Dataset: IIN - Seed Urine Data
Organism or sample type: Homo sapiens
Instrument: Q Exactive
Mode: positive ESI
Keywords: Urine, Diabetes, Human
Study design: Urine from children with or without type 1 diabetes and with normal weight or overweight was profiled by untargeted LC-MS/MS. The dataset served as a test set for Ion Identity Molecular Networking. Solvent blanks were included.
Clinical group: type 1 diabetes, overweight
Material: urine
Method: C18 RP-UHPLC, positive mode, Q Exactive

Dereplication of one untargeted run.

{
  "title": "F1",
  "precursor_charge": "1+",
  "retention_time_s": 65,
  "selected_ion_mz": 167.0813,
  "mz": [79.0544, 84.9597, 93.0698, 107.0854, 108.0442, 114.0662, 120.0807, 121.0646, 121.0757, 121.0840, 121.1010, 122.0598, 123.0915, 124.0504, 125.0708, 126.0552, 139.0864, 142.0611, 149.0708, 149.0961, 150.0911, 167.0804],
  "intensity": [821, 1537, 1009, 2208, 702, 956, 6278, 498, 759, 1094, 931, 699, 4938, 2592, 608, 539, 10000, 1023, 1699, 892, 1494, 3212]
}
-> Ion C8H11N2O2+, likely [M+H]+ of C8H10N2O2; structure open.
Peak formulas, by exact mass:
m/z 167.0804 C8H11N2O2+ precursor
m/z 149.0708 C8H9N2O+ (loss of H2O)
m/z 139.0864 C7H11N2O+ (loss of CO)
m/z 125.0708 C6H9N2O+ (loss of C2H2O)
m/z 123.0915 C7H11N2+ (loss of CO2)
m/z 122.0598 C7H8NO+ (loss of CH3NO)
m/z 121.0757 C7H9N2+ (loss of CH2O2)
m/z 108.0442 C6H6NO+ (loss of C2H5NO)
m/z 93.0698 C7H9+ (loss of CH2N2O2)
m/z 79.0544 C6H7+ (loss of C2H4N2O2)

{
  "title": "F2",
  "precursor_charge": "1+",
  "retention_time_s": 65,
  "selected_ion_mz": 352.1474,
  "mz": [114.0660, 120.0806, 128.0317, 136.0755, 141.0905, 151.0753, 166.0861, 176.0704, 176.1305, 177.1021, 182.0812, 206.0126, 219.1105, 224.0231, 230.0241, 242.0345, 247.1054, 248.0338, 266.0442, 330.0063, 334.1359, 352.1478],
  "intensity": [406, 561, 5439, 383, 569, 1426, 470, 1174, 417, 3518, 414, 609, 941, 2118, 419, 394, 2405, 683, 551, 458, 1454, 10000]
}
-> Ion C14H23N3NaO6+, likely [M+Na]+ of C14H23N3O6; structure open.
Peak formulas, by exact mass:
m/z 352.1478 C14H23N3NaO6+ precursor
m/z 334.1359 C14H21N3NaO5+ (loss of H2O)
m/z 247.1054 C11H16N2NaO3+
m/z 219.1105 C10H16N2NaO2+
m/z 182.0812 C9H12NO3+
m/z 177.1021 C10H13N2O+
m/z 176.0704 C10H10NO2+
m/z 166.0861 C9H12NO2+
m/z 151.0753 C9H11O2+
m/z 141.0905 C8H13O2+
m/z 136.0755 C8H10NO+
m/z 128.0317 C3H7NNaO3+
m/z 120.0806 C8H10N+
m/z 114.0660 C4H8N3O+

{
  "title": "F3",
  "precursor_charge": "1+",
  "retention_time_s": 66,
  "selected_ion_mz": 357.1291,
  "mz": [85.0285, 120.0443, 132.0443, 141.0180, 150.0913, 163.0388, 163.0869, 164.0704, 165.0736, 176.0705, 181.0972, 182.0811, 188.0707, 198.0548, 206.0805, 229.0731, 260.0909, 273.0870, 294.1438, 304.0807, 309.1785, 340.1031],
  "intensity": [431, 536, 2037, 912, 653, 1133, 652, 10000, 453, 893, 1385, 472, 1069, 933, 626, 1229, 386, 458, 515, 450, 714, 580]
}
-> Ion C15H21N2O8+, likely [M+NH4]+ of C15H17NO8; structure open.
Structure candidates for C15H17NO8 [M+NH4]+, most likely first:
0.10 6-Hydroxy-5-methoxyindole glucuronide, COc1cc2cc[nH]c2cc1OC1OC(C(=O)O)C(O)C(O)C1O
0.04 5-Hydroxy-6-methoxyindole glucuronide, COc1cc2[nH]ccc2cc1OC1OC(C(=O)O)C(O)C(O)C1O
0.86 not listed
Peak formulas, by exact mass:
m/z 340.1031 C15H18NO8+ (loss of NH3)
m/z 304.0807 C15H14NO6+ (loss of 2 H2O + NH3)
m/z 273.0870 C14H13N2O4+ (loss of CH8O4)
m/z 229.0731 C13H11NO3+•
m/z 206.0805 C11H12NO3+
m/z 198.0548 C12H8NO2+
m/z 188.0707 C11H10NO2+
m/z 182.0811 C9H12NO3+
m/z 181.0972 C9H13N2O2+
m/z 176.0705 C10H10NO2+
m/z 164.0704 C9H10NO2+
m/z 163.0869 C9H11N2O+
m/z 163.0388 C9H7O3+
m/z 150.0913 C9H12NO+
m/z 141.0180 C6H5O4+
m/z 132.0443 C8H6NO+
m/z 120.0443 C7H6NO+
m/z 85.0285 C4H5O2+

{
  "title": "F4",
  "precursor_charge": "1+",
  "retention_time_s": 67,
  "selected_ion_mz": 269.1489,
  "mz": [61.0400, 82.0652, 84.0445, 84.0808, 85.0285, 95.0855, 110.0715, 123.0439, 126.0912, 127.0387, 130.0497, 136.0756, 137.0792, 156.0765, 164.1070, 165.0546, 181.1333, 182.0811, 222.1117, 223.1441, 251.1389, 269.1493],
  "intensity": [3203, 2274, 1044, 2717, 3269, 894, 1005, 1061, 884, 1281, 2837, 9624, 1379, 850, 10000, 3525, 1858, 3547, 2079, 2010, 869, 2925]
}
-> Tentative composition C13H21N2O4+.
Peak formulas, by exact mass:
m/z 269.1493 C13H21N2O4+ precursor
m/z 251.1389 C13H19N2O3+ (loss of H2O)
m/z 223.1441 C12H19N2O2+ (loss of CH2O2)
m/z 222.1117 C12H16NO3+ (loss of CH5NO)
m/z 182.0811 C9H12NO3+ (loss of C4H9NO)
m/z 181.1333 C10H17N2O+ (loss of C3H4O3)
m/z 165.0546 C9H9O3+
m/z 164.1070 C10H14NO+
m/z 136.0756 C8H10NO+
m/z 130.0497 C5H8NO3+
m/z 127.0387 C6H7O3+
m/z 126.0912 C7H12NO+
m/z 123.0439 C7H7O2+
m/z 95.0855 C7H11+
m/z 85.0285 C4H5O2+
m/z 84.0808 C5H10N+
m/z 84.0445 C4H6NO+
m/z 82.0652 C5H8N+

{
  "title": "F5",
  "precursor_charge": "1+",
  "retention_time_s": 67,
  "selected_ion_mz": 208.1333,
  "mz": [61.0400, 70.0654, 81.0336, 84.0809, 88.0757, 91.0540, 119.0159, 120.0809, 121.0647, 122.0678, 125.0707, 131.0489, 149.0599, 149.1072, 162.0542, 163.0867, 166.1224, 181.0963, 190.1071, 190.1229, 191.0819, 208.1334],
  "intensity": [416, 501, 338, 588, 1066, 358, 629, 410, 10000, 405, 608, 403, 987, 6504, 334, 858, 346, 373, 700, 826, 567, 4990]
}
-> Ion formula C12H18NO2+; adduct and structure open.
Peak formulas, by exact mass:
m/z 208.1334 C12H18NO2+ precursor
m/z 190.1229 C12H16NO+ (loss of H2O)
m/z 149.0599 C9H9O2+ (loss of C3H9N)
m/z 131.0489 C9H7O+ (loss of C3H11NO)
m/z 121.0647 C8H9O+ (loss of C4H9NO)
m/z 120.0809 C8H10N+ (loss of C4H8O2)
m/z 88.0757 C4H10NO+
m/z 84.0809 C5H10N+
m/z 70.0654 C4H8N+
